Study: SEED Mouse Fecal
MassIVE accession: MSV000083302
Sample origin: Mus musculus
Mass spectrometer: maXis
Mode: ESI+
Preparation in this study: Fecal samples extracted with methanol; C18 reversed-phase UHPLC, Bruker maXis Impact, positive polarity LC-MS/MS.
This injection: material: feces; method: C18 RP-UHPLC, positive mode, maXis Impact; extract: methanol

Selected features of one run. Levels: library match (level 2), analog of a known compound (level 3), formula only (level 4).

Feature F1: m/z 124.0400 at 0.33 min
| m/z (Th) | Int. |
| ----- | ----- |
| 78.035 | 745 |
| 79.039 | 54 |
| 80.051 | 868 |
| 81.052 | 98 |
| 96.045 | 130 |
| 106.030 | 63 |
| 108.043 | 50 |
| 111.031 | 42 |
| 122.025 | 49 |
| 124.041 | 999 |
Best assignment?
Neutral formula C6H5NO2 ([M+H]+); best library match nicotinic acid, SMILES O=C(O)c1cccnc1. Alternative with the same formula: Isonicotinic acid (O=C(O)c1ccncc1).
Peaks:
  78.035 C5H4N+ loss of CH2O2
  80.051 C5H6N+ loss of CO2
  96.045 C5H6NO+ loss of CO
  106.030 C6H4NO+ loss of H2O
  124.041 C6H6NO2+ precursor

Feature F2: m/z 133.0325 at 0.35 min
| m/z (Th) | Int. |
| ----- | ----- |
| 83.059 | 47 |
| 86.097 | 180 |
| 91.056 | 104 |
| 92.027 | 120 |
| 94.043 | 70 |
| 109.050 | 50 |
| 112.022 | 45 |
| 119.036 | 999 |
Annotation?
Not annotated.

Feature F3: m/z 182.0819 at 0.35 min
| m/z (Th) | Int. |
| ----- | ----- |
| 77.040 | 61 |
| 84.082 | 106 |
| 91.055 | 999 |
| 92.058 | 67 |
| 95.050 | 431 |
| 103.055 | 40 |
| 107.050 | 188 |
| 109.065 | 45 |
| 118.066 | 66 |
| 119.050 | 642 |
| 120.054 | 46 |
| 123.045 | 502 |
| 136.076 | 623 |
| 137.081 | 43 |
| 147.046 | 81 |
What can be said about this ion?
C9H11NO3, seen as [M+H]+. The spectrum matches Tyrosine, NC(Cc1ccc(O)cc1)C(=O)O (MSI level 2).
Peaks:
  77.040 C6H5+ phenyl
  91.055 C7H7+ benzyl/tropylium
  95.050 C6H7O+ (*c1ccc(O)cc1)
  103.055 C8H7+ loss of CH5NO3
  107.050 C7H7O+ hydroxybenzyl
  109.065 C7H9O+ (*Cc1ccc(O)cc1)
  118.066 C8H8N+ loss of CH2O2 + H2O
  119.050 C8H7O+ loss of CH5NO2
  123.045 C7H7O2+ loss of C2H5NO
  136.076 C8H10NO+ tyrosine immonium
  147.046 C9H7O2+ loss of H2O + NH3

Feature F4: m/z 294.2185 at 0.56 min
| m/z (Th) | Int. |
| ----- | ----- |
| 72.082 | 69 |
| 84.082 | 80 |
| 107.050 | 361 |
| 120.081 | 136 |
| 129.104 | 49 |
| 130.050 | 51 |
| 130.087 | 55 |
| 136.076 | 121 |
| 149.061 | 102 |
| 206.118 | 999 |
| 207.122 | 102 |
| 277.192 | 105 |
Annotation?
Best ion formula, uncertain: C16H28N3O2+.
Chance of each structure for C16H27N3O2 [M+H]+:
  NCCCCNCCCNC(=O)CCc1ccc(O)cc1 (in silico) 0.14
  something else 0.86
Peaks:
  72.082 C4H10N+
  84.082 C5H10N+
  107.050 C7H7O+ loss of C9H21N3O
  120.081 C8H10N+ loss of C8H18N2O2
  129.104 C6H13N2O+ loss of C10H15NO
  130.087 C6H12NO2+ loss of C10H16N2
  136.076 C8H10NO+ loss of C8H18N2O
  149.061 C9H9O2+ loss of C7H19N3
  206.118 C12H16NO2+ loss of C4H12N2
  277.192 C16H25N2O2+ loss of NH3

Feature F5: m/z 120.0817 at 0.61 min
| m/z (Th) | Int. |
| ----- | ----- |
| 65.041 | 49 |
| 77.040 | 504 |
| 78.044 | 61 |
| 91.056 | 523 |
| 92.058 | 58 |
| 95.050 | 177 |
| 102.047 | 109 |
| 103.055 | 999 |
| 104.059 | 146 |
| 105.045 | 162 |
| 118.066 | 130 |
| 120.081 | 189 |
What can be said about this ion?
The ion is C8H10N+.
Peaks:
  77.040 C6H5+ loss of C2H5N
  91.056 C7H7+ loss of CH3N
  102.047 C8H6+•
  103.055 C8H7+ loss of NH3
  120.081 C8H10N+ precursor

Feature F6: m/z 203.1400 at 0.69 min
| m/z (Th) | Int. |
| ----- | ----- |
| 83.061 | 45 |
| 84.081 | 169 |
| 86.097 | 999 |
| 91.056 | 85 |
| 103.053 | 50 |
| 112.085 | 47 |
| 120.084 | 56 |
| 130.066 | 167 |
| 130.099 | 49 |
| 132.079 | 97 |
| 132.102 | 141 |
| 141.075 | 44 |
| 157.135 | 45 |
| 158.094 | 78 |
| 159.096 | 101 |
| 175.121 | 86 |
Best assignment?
The ion is C9H19N2O3+. Likely class: Carboxylic acids and derivatives.
Chance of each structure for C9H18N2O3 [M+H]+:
  Ala-Ile, CCC(C)C(NC(=O)C(C)N)C(=O)O 0.12
  Ala-Leu, CC(C)CC(NC(=O)C(C)N)C(=O)O 0.06
  something else 0.82
Peaks:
  83.061 C4H7N2+ loss of C5H12O3
  84.081 C5H10N+ loss of C4H9NO3
  86.097 C5H12N+ loss of C4H7NO3
  132.102 C6H14NO2+ loss of C3H5NO
  157.135 C8H17N2O+ loss of CH2O2

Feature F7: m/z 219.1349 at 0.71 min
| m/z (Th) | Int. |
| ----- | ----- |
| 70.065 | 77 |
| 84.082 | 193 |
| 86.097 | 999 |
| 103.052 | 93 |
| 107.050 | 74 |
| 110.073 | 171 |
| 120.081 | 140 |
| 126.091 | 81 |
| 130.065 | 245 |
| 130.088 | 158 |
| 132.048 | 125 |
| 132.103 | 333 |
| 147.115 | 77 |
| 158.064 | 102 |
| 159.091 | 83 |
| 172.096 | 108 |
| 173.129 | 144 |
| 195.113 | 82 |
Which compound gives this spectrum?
C9H19N2O4+; most likely C9H18N2O4 as [M+H]+. No structure assigned.
Chance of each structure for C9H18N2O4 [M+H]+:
  Serylleucine, CC(C)CC(NC(=O)C(N)CO)C(=O)O 0.18
  Ser-Ile, CCC(C)C(NC(=O)C(N)CO)C(=O)O 0.06
  Leu-Ser, CC(C)CC(N)C(=O)NC(CO)C(=O)O 0.03
  something else 0.73
Peaks:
  70.065 C4H8N+ loss of C5H11NO4
  84.082 C5H10N+ loss of C4H9NO4
  86.097 C5H12N+ loss of C4H7NO4
  107.050 C7H7O+ loss of C2H12N2O3
  120.081 C8H10N+ loss of CH9NO4
  126.091 C7H12NO+ loss of C2H7NO3
  130.065 C9H8N+ loss of H11NO4
  132.103 C6H14NO2+ loss of C3H5NO2
  147.115 C6H15N2O2+ loss of C3H4O2
  173.129 C8H17N2O2+ loss of CH2O2

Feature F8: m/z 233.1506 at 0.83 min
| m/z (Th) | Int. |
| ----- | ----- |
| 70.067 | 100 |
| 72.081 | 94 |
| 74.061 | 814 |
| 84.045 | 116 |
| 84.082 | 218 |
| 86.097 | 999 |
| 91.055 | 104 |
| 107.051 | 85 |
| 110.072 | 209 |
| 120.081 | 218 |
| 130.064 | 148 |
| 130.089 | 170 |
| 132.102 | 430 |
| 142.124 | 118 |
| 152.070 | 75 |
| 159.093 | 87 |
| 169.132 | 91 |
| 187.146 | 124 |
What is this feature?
C10H21N2O4+; most likely C10H20N2O4 as [M+H]+. No structure assigned.
Chance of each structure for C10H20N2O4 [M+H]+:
  Thr-Ile, CCC(C)C(NC(=O)C(N)C(C)O)C(=O)O 0.18
  Threonylleucine, CC(C)CC(NC(=O)C(N)C(C)O)C(=O)O 0.06
  something else 0.76
Peaks:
  70.067 C4H8N+ loss of C6H13NO4
  72.081 C4H10N+ loss of C6H11NO4
  74.061 C3H8NO+ loss of C7H13NO3
  84.045 C4H6NO+ loss of C6H15NO3
  84.082 C5H10N+ loss of C5H11NO4
  86.097 C5H12N+ loss of C5H9NO4
  91.055 C7H7+ loss of C3H14N2O4
  120.081 C8H10N+ loss of C2H11NO4
  132.102 C6H14NO2+ loss of C4H7NO2
  142.124 C8H16NO+ loss of C2H5NO3
  187.146 C9H19N2O2+ loss of CH2O2

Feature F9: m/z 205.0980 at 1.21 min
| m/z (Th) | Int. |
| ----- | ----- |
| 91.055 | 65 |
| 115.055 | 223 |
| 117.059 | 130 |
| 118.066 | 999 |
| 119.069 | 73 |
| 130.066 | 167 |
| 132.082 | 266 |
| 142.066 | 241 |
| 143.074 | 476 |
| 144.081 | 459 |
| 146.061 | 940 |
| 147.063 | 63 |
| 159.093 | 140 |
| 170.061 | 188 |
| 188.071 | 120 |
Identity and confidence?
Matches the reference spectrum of Tryptophan. Formula C11H12N2O2, ion [M+H]+, structure O=C(O)C(N)Cc1c[nH]c2ccccc12. Isomers are not excluded.
Peaks:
  91.055 C7H7+ loss of C4H6N2O2
  115.055 C9H7+ loss of C2H6N2O2
  117.059 C8H7N+•
  118.066 C8H8N+ (*c1c[nH]c2ccccc12)
  130.066 C9H8N+ indolylmethyl (quinolinium)
  132.082 C9H10N+ (*Cc1c[nH]c2ccccc12)
  142.066 C10H8N+ loss of CH5NO2
  143.074 C10H9N+•
  144.081 C10H10N+ loss of CH3NO2
  146.061 C9H8NO+ loss of C2H5NO
  159.093 C10H11N2+ tryptophan immonium
  170.061 C11H8NO+ loss of H2O + NH3
  188.071 C11H10NO2+ loss of NH3

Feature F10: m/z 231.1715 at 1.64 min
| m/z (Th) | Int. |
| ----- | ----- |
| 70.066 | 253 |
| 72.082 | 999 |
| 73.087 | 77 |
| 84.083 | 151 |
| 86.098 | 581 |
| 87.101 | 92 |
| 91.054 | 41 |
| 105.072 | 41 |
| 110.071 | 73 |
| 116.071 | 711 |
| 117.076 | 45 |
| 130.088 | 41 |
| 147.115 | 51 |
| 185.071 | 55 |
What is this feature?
C11H23N2O3+; most likely C11H22N2O3 as [M+H]+. No structure assigned. Likely class: Carboxylic acids and derivatives.
Peaks:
  70.066 C4H8N+ loss of C7H15NO3
  72.082 C4H10N+ loss of C7H13NO3
  86.098 C5H12N+ loss of C6H11NO3
  91.054 C7H7+ loss of C4H16N2O3
  116.071 C5H10NO2+ loss of C6H13NO
  130.088 C6H12NO2+ loss of C5H11NO

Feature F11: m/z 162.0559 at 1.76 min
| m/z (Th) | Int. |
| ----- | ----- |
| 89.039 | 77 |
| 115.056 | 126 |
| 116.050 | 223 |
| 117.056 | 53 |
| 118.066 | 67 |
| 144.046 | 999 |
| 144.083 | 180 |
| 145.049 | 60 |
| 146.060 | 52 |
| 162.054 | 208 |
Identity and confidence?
C9H8NO2+; most likely C9H7NO2 as [M+H]+. No structure assigned.
Chance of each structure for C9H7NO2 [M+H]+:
  2,4-Quinolinediol, Oc1cc(O)c2ccccc2n1 0.14
  2,8-Quinolinediol, O=c1ccc2cccc(O)c2[nH]1 0.06
  quinoline-2,6-diol, Oc1ccc2nc(O)ccc2c1 0.04
  7-hydroxy-1H-quinolin-2-one, O=c1ccc2ccc(O)cc2[nH]1 0.04
  something else 0.72
Peaks:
  89.039 C7H5+ loss of C2H3NO2
  116.050 C8H6N+ loss of CH2O2
  118.066 C8H8N+ loss of CO2
  144.046 C9H6NO+ loss of H2O

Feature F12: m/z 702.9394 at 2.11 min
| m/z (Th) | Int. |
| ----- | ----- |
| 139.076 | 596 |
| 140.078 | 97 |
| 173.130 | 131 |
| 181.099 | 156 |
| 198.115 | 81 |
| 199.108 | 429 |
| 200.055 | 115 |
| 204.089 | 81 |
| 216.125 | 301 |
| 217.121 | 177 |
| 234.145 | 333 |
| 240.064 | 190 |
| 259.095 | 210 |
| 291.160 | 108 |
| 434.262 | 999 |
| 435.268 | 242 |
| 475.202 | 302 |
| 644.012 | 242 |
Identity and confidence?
No annotation.

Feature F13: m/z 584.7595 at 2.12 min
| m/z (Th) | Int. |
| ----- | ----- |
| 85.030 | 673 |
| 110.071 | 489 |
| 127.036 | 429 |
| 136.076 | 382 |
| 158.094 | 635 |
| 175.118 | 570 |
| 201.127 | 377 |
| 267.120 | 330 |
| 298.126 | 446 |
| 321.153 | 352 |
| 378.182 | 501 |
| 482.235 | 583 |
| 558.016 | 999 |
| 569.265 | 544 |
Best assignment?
No annotation.

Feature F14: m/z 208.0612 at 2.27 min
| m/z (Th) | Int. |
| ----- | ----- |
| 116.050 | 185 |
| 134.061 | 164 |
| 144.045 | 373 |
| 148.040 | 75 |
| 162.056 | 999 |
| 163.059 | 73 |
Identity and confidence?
The ion is C10H10NO4+.
Peaks:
  116.050 C8H6N+ loss of C2H4O4
  134.061 C8H8NO+ loss of C2H2O3
  144.045 C9H6NO+ loss of CH2O2 + H2O
  148.040 C8H6NO2+ loss of C2H4O2
  162.056 C9H8NO2+ loss of CH2O2

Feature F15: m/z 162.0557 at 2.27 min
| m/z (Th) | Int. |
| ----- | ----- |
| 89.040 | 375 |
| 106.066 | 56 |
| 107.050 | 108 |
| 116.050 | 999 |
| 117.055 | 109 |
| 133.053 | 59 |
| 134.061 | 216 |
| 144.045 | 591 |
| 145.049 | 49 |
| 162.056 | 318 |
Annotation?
The ion is C9H8NO2+. Likely class: Quinolines and derivatives.
Peaks:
  89.040 C7H5+ loss of C2H3NO2
  106.066 C7H8N+ loss of C2O2
  107.050 C7H7O+ loss of C2HNO
  116.050 C8H6N+ loss of CH2O2
  134.061 C8H8NO+ loss of CO
  144.045 C9H6NO+ loss of H2O
  162.056 C9H8NO2+ precursor

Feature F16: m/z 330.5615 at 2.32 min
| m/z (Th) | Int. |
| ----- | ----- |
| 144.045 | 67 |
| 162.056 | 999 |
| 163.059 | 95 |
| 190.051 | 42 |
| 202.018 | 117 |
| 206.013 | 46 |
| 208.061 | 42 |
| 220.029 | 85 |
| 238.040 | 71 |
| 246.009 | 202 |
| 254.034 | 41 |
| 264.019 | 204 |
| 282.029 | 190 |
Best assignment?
Unassigned.

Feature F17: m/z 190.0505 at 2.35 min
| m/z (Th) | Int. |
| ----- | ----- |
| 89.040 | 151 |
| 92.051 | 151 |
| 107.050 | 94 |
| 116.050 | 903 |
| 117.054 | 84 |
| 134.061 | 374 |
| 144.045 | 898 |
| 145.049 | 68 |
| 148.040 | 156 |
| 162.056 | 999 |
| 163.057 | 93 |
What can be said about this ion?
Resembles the [M+H]+ spectrum of 3-Cyano-7-hydroxycoumarin (N#Cc1cc2ccc(O)cc2oc1=O, m/z 188.0342); the precursor differs by +H2. So [M+H]+ of C10H7NO3. Reads as two more hydrogens (a reduced form). The scaffold is a hypothesis.
Peaks:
  89.040 C7H5+ loss of C3H3NO3
  107.050 C7H7O+ loss of C3HNO2
  116.050 C8H6N+ loss of C2H2O3
  134.061 C8H8NO+ loss of C2O2
  144.045 C9H6NO+ loss of CH2O2
  162.056 C9H8NO2+ loss of CO

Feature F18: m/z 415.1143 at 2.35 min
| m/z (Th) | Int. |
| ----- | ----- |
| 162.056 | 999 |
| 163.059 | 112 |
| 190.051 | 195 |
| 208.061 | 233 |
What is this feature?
The ion is C20H19N2O8+.
Chance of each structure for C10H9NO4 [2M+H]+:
  2-(6-hydroxy-2-oxo-1,3-dihydroindol-3-yl)acetic acid, O=C(O)CC1C(=O)Nc2cc(O)ccc21 0.29
  2-(5-hydroxy-2-oxo-1,3-dihydroindol-3-yl)acetic acid, O=C(O)CC1C(=O)Nc2ccc(O)cc21 (in silico) 0.07
  2-(7-hydroxy-2-oxo-1,3-dihydroindol-3-yl)acetic acid, O=C(O)CC1C(=O)Nc2c(O)cccc21 0.03
  8-hydroxy-2-oxo-3,4-dihydro-1H-quinoline-4-carboxylic acid, O=C1CC(C(=O)O)c2cccc(O)c2N1 0.03
  something else 0.58
Peaks:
  162.056 C9H8NO2+
  190.051 C10H8NO3+
  208.061 C10H10NO4+

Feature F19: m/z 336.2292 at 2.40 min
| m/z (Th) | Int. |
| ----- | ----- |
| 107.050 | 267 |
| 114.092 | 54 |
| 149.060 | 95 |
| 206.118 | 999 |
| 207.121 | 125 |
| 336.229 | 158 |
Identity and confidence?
C18H30N3O3+; most likely C18H29N3O3 as [M+H]+. No structure assigned. Likely class: Phenols.
Chance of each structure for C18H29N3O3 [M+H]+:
  CC(=O)NCCCCNCCCNC(=O)CCc1ccc(O)cc1 (in silico) 0.22
  something else 0.78
Peaks:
  107.050 C7H7O+
  114.092 C6H12NO+
  149.060 C9H9O2+ loss of C9H21N3O
  206.118 C12H16NO2+ loss of C6H14N2O
  336.229 C18H30N3O3+ precursor

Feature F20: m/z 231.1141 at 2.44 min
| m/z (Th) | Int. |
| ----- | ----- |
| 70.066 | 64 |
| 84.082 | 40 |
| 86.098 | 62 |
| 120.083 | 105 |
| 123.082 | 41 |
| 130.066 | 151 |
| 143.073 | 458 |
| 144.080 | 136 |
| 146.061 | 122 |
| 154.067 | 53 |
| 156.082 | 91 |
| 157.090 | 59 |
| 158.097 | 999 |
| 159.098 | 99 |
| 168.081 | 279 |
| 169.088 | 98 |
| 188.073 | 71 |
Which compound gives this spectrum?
Formula C13H14N2O2, ion [M+H]+. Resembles Tetrahydroharman-3-carboxylic acid (CC1NC(C(=O)O)Cc2c1[nH]c1ccccc21) but not peak for peak; possibly an isomer.
Peaks:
  130.066 C9H8N+ loss of C4H7NO2
  143.073 C10H9N+•
  146.061 C9H8NO+ loss of C4H7NO
  154.067 C11H8N+ loss of C2H7NO2
  156.082 C11H10N+ loss of C2H5NO2
  158.097 C11H12N+ loss of C2H3NO2
  168.081 C12H10N+ loss of CH5NO2
  188.073 C11H10NO2+ loss of C2H5N

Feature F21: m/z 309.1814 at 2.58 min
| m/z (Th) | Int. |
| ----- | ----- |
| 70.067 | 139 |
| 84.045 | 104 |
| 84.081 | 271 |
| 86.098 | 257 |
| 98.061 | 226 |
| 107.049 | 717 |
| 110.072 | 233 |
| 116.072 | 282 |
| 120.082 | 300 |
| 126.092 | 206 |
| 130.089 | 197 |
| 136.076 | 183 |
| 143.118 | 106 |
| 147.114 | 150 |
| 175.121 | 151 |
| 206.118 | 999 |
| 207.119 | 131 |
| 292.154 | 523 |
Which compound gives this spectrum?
The ion is C16H25N2O4+.
Chance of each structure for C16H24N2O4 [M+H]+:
  NCCCN(CCCC(=O)O)C(=O)CCc1ccc(O)cc1 (in silico) 0.15
  something else 0.85
Peaks:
  84.045 C4H6NO+
  84.081 C5H10N+
  86.098 C5H12N+
  98.061 C5H8NO+
  107.049 C7H7O+
  116.072 C5H10NO2+ loss of C11H15NO2
  120.082 C8H10N+ loss of C8H15NO4
  126.092 C7H12NO+ loss of C9H13NO3
  136.076 C8H10NO+ loss of C8H15NO3
  143.118 C7H15N2O+ loss of C9H10O3
  147.114 C6H15N2O2+ loss of C10H10O2
  206.118 C12H16NO2+ loss of C4H9NO2

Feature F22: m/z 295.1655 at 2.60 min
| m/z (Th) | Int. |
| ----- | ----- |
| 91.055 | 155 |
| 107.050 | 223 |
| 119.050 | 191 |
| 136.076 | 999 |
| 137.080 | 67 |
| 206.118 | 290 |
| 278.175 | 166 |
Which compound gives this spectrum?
[M+H]+ of C15H22N2O4. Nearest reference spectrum H-Tyr-Ile-OH, CCC(C)C(NC(=O)C(N)Cc1ccc(O)cc1)C(=O)O; the fit is partial, so an isomer is as likely. Alternative with the same formula: H-Tyr-Leu-OH (CC(C)CC(NC(=O)C(N)Cc1ccc(O)cc1)C(=O)O).
Peaks:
  91.055 C7H7+
  107.050 C7H7O+ loss of C8H16N2O3
  119.050 C8H7O+ loss of C7H16N2O3
  136.076 C8H10NO+ loss of C7H13NO3

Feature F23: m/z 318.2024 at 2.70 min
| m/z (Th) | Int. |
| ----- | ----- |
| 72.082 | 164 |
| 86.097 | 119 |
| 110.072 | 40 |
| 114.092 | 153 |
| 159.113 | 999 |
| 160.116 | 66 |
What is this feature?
C14H28N3O5+; most likely C14H27N3O5 as [M+H]+. No structure assigned.
Chance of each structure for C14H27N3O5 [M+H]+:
  Ser-Val-Leu, CC(C)CC(NC(=O)C(NC(=O)C(N)CO)C(C)C)C(=O)O 0.08
  Ser-Val-Ile, CCC(C)C(NC(=O)C(NC(=O)C(N)CO)C(C)C)C(=O)O 0.05
  something else 0.87
Peaks:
  72.082 C4H10N+
  86.097 C5H12N+
  110.072 C5H8N3+
  114.092 C6H12NO+
  159.113 C7H15N2O2+ loss of C7H13NO3

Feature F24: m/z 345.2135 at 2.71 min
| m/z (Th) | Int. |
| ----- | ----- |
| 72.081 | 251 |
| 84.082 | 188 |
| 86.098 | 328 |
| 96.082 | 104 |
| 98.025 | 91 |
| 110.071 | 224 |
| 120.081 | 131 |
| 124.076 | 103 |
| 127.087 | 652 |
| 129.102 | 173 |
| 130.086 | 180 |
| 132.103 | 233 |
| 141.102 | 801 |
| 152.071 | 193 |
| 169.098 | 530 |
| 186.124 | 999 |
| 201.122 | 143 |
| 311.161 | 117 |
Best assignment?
C15H29N4O5+; most likely C15H28N4O5 as [M+H]+. No structure assigned.
Chance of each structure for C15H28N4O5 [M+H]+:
  Asn-Val-Leu, CC(C)CC(NC(=O)C(NC(=O)C(N)CC(N)=O)C(C)C)C(=O)O 0.19
  Asn-Val-Ile, CCC(C)C(NC(=O)C(NC(=O)C(N)CC(N)=O)C(C)C)C(=O)O 0.05
  something else 0.76
Peaks:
  72.081 C4H10N+
  84.082 C5H10N+
  86.098 C5H12N+
  96.082 C6H10N+
  98.025 C4H4NO2+
  110.071 C5H8N3+
  120.081 C8H10N+
  124.076 C7H10NO+
  127.087 C6H11N2O+
  129.102 C6H13N2O+
  132.103 C6H14NO2+
  141.102 C7H13N2O+
  152.071 C8H10NO2+ loss of C7H19N3O3
  169.098 C8H13N2O2+ loss of C7H16N2O3
  186.124 C8H16N3O2+ loss of C7H13NO3

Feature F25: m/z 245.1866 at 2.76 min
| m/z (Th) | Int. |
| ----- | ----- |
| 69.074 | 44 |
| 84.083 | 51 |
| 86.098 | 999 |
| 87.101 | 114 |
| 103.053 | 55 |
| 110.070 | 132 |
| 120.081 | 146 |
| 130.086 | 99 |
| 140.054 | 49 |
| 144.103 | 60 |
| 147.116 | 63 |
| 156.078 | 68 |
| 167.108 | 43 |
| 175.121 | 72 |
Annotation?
C12H25N2O3+; most likely C12H24N2O3 as [M+H]+. No structure assigned.
Peaks:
  86.098 C5H12N+ loss of C7H13NO3
  120.081 C8H10N+ loss of C4H15NO3
  130.086 C6H12NO2+ loss of C6H13NO
  144.103 C7H14NO2+ loss of C5H11NO
  167.108 C10H15O2+ loss of C2H10N2O

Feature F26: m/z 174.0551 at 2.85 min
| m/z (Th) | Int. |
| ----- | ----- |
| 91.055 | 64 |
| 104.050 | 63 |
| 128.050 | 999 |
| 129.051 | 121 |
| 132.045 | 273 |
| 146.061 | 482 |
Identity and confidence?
The ion is C10H8NO2+. Likely class: Indoles and derivatives.
Chance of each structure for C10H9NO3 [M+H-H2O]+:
  (2-oxo-2,3-dihydro-1H-indol-3-yl)acetic acid, O=C(O)CC1C(O)=Nc2ccccc21 0.30
  something else 0.70
Peaks:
  91.055 C7H7+ loss of C3HNO2
  104.050 C7H6N+ loss of C3H2O2
  128.050 C9H6N+ loss of CH2O2
  132.045 C8H6NO+ loss of C2H2O
  146.061 C9H8NO+ loss of CO

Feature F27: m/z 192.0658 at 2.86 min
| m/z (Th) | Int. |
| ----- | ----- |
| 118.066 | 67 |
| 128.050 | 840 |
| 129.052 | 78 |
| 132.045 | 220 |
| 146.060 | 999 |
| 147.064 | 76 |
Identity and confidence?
[M+H]+, C10H9NO3, O=C(O)CC1C(=O)Nc2ccccc21, (2-oxo-2,3-dihydro-1H-indol-3-yl)acetic acid [level 2].
Peaks:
  118.066 C8H8N+ loss of C2H2O3
  128.050 C9H6N+ loss of CH2O2 + H2O
  132.045 C8H6NO+ (*C1C(=O)Nc2ccccc21)
  146.060 C9H8NO+ loss of CH2O2

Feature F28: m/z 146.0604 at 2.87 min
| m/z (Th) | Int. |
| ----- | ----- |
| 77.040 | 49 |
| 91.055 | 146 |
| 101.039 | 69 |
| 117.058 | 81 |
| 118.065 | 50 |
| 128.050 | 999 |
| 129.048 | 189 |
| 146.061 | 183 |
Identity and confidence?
The ion is C9H8NO+.
Peaks:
  77.040 C6H5+ loss of C3H3NO
  91.055 C7H7+ loss of C2HNO
  101.039 C8H5+ loss of CH3NO
  118.065 C8H8N+ loss of CO
  128.050 C9H6N+ loss of H2O
  146.061 C9H8NO+ precursor

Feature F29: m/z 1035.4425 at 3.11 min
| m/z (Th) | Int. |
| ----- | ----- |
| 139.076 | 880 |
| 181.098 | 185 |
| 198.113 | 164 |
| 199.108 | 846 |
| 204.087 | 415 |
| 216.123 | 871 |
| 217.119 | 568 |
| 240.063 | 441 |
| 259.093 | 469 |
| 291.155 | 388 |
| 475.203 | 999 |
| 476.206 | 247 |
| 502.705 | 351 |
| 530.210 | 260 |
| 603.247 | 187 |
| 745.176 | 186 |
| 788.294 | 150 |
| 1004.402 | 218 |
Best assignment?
Not annotated.
